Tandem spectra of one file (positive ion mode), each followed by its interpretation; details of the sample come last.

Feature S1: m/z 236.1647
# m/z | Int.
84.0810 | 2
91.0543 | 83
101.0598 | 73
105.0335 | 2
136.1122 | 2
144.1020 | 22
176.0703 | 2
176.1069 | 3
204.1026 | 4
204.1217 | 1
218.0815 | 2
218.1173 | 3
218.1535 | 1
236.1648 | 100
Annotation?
The ion is C14H22NO2+. RT 3.5 min.
Annotated peaks: m/z 236.1648 C14H22NO2+ (precursor) | m/z 144.1020 C7H14NO2+ | m/z 101.0598 C5H9O2+ | m/z 91.0543 C7H7+

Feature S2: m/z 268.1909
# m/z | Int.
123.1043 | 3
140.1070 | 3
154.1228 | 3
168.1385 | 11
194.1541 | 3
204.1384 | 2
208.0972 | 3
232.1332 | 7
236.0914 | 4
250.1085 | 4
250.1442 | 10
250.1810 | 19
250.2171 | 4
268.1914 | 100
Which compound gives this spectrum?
The ion is C15H26NO3+. RT 3.5 min.
Annotated peaks: m/z 268.1914 C15H26NO3+ (precursor) | m/z 250.1810 C15H24NO2+ | m/z 204.1384 C13H18NO+ | m/z 194.1541 C12H20NO+ | m/z 168.1385 C10H18NO+ | m/z 154.1228 C9H16NO+ | m/z 140.1070 C8H14NO+

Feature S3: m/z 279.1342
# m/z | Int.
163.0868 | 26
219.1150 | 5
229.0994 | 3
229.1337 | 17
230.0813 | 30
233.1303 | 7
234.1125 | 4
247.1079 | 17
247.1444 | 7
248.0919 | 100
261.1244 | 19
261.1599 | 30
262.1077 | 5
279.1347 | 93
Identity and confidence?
The ion is C14H19N2O4+. RT 3.5 min.
Annotated peaks: m/z 279.1347 C14H19N2O4+ (precursor) | m/z 262.1077 C14H16NO4+ | m/z 261.1244 C14H17N2O3+ | m/z 248.0919 C13H14NO4+ | m/z 247.1079 C13H15N2O3+ | m/z 230.0813 C13H12NO3+ | m/z 163.0868 C9H11N2O+

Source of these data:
Acquired on: Q Exactive
Sample: run type: standard; material: DOM standard
Data set: Moorea2021 Diel PearlJam Recharge
